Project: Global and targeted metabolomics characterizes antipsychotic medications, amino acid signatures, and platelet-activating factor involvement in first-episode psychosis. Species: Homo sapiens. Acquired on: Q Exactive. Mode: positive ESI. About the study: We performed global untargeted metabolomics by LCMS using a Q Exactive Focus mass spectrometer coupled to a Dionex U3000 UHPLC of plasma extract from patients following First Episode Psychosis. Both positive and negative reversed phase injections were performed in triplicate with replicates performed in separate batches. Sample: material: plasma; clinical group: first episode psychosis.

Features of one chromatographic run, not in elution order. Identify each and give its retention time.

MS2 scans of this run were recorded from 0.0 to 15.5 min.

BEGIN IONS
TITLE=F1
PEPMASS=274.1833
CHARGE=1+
257.1565 100 C14H25O2S+ (loss of NH3)
229.1251 52 C12H21O2S+ (loss of C2H7N)
211.1152 12 C12H19OS+ (loss of C2H9NO)
169.1046 13 C10H17S+ (loss of C4H11NO2)
145.0312 14 C6H9O2S+ (loss of C8H19N)
137.1327 9 C10H17+ (loss of C4H11NO2S)
95.0855 54 C7H11+ (loss of C7H17NO2S)
93.0700 10 C7H9+ (loss of C7H19NO2S)
91.0542 29 C7H7+ (loss of C7H21NO2S)
85.0105 12 C4H5S+ (loss of C10H23NO2)
84.9599 10
83.0853 7 C6H11+ (loss of C8H17NO2S)
81.0700 58 C6H9+ (loss of C8H19NO2S)
79.0544 12 C6H7+ (loss of C8H21NO2S)
77.9667 7
69.0699 80 C5H9+
67.0544 35 C5H7+
61.0109 15 C2H5S+
57.0700 14 C4H9+
56.9651 41
55.0545 39 C4H7+
53.0025 8 C3HO+
END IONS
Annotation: Tentative composition C14H28NO2S+. (p = 0.86). Elutes at 9.38 min.

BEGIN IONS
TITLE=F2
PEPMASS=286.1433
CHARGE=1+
286.1436 100 precursor
202.0586 7
201.0545 67 C12H9O3+ (loss of C5H11N)
173.0599 8 C11H9O2+ (loss of C6H11NO)
171.0436 16 C11H7O2+ (loss of C6H13NO)
165.1636 8
143.0492 21 C10H7O+ (loss of C7H13NO2)
135.0439 31 C8H7O2+ (loss of C9H13NO)
115.0541 44 C9H7+ (loss of C8H13NO3)
112.0755 6 C6H10NO+ (loss of C11H10O2)
95.0854 11 C7H11+ (loss of C10H9NO3)
89.0385 28 C7H5+ (loss of C10H15NO3)
81.0698 13 C6H9+
75.0229 5
69.0700 18 C5H9+
67.0544 9 C5H7+
65.0387 20 C5H5+
63.0231 23 C5H3+
56.9651 7
55.0545 6 C4H7+
53.0025 7 C3HO+
51.0233 15 C4H3+
END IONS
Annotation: The ion is C17H20NO3+. Class: Benzodioxoles. (p = 1.00). Elutes at 11.04 min.

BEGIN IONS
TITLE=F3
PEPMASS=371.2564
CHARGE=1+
371.2587 100 precursor
353.2480 34 C24H33O2+ (loss of H2O)
335.2373 10 C24H31O+ (loss of 2 H2O)
184.0740 6
173.1328 7 C13H17+ (loss of C11H18O3)
161.0960 6 C11H13O+
128.0619 11 C10H8+•
121.1013 8 C9H13+
119.0858 8 C9H11+
115.0545 7 C9H7+
107.0852 10 C8H11+
105.0699 22 C8H9+
95.0856 22 C7H11+
95.0490 23 C6H7O+
93.0698 11 C7H9+
91.0540 37 C7H7+
85.0647 7 C5H9O+
79.0543 40 C6H7+
67.0545 11 C5H7+
65.0388 11 C5H5+
55.0545 21 C4H7+
53.0388 11 C4H5+
END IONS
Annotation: Tentative composition C24H35O3+. (p = 0.62). Elutes at 9.73 min.

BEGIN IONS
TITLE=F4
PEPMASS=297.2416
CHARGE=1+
279.2322 44 C18H31O2+ (loss of H2O)
233.2259 10 C17H29+ (loss of CH2O2 + H2O)
149.1324 11 C11H17+ (loss of C7H16O3)
139.1123 10 C9H15O+ (loss of C9H18O2)
135.1168 29 C10H15+ (loss of C8H18O3)
123.1162 11 C9H15+ (loss of C9H18O3)
109.1009 32 C8H13+ (loss of C10H20O3)
107.0854 13 C8H11+ (loss of C10H22O3)
97.1013 28 C7H13+
97.0647 13 C6H9O+
95.0855 91 C7H11+
93.0699 46 C7H9+
85.1011 11 C6H13+
83.0854 50 C6H11+
81.0698 82 C6H9+
79.0542 35 C6H7+
71.0856 31 C5H11+
69.0699 86 C5H9+
67.0543 80 C5H7+
57.0701 66 C4H9+
55.0545 100 C4H7+
53.0026 10 C3HO+
END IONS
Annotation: The ion is C18H33O3+. (p = 1.00). Elutes at 13.43 min.

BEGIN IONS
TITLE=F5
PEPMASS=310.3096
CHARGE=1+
310.3096 100 precursor
293.2836 25 C20H37O+ (loss of NH3)
254.2725 7
226.2877 6
159.0233 6
136.0023 7
135.9808 5
109.1013 8 C8H13+
97.1012 12 C7H13+
95.0855 27 C7H11+
91.9257 23
83.0854 50 C6H11+
81.0698 6 C6H9+
73.0490 5
71.0856 12 C5H11+
69.0700 50 C5H9+
67.0544 10 C5H7+
57.0701 49 C4H9+
55.0544 47 C4H7+
53.0026 6 C3HO+
END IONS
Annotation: The ion is C20H40NO+. (p = 0.98). Elutes at 15.09 min.

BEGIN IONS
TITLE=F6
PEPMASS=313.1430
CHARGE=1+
205.0860 3
150.0268 2
149.0233 31 C8H5O3+ (loss of C11H16O)
92.0576 7
91.0542 100 C7H7+
65.0387 20 C5H5+
63.0231 2
57.0702 2
53.0025 2
51.0233 2
END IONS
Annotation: The ion is C19H21O4+. Class: Benzene and substituted derivatives. (p = 1.00). Elutes at 13.04 min.

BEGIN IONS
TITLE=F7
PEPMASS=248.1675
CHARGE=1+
232.1442 8
231.1409 100 C12H23O2S+ (loss of NH3)
171.1392 7
153.1272 32 C10H17O+ (loss of C2H9NOS)
152.1709 5
135.1170 21 C10H15+ (loss of C2H11NO2S)
124.0869 9
107.0856 9 C8H11+ (loss of C4H15NO2S)
97.0647 12 C6H9O+ (loss of C6H17NOS)
95.0853 12 C7H11+ (loss of C5H15NO2S)
93.0699 9 C7H9+ (loss of C5H17NO2S)
83.0856 7 C6H11+ (loss of C6H15NO2S)
81.0700 7 C6H9+ (loss of C6H17NO2S)
79.0542 6 C6H7+ (loss of C6H19NO2S)
69.0699 70 C5H9+ (loss of C7H17NO2S)
67.0545 8 C5H7+ (loss of C7H19NO2S)
61.0109 41 C2H5S+ (loss of C10H21NO2)
57.0702 8 C4H9+ (loss of C8H17NO2S)
56.9651 6
55.0546 12 C4H7+ (loss of C8H19NO2S)
53.0023 7 C3HO+ (loss of C9H25NOS)
END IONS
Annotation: The ion is C12H26NO2S+. (p = 0.98). Elutes at 8.69 min.

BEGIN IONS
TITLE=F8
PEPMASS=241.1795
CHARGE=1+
187.1482 26 C14H19+ (loss of 3 H2O)
163.1486 20 C12H19+ (loss of C2H6O3)
145.1015 18 C11H13+ (loss of C3H12O3)
131.0856 14 C10H11+ (loss of C4H14O3)
121.1013 17 C9H13+ (loss of C5H12O3)
109.1012 61 C8H13+ (loss of C6H12O3)
107.0854 48 C8H11+ (loss of C6H14O3)
105.0698 20 C8H9+ (loss of C6H16O3)
95.0854 87 C7H11+ (loss of C7H14O3)
95.0494 17 C6H7O+ (loss of C8H18O2)
93.0699 41 C7H9+ (loss of C7H16O3)
91.0540 18 C7H7+ (loss of C7H18O3)
83.0854 18 C6H11+ (loss of C8H14O3)
81.0698 100 C6H9+ (loss of C8H16O3)
79.0542 42 C6H7+ (loss of C8H18O3)
69.0699 42 C5H9+ (loss of C9H16O3)
67.0543 66 C5H7+ (loss of C9H18O3)
57.0701 37 C4H9+ (loss of C10H16O3)
56.9650 88
55.0545 50 C4H7+ (loss of C10H18O3)
53.0025 22 C3HO+ (loss of C11H24O2)
51.0233 15 C4H3+ (loss of C10H22O3)
END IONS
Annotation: The ion is C14H25O3+. (p = 0.99). Elutes at 10.27 min.

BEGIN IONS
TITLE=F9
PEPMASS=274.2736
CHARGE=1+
274.2739 100 precursor
234.7535 5
111.9296 5
106.0866 7
102.0913 5
88.0758 16
71.0855 5 C5H11+
70.0652 21
61.0399 5
57.0702 28 C4H9+
56.9651 18
END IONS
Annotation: The ion is C16H36NO2+. (p = 0.99). Elutes at 11.08 min.
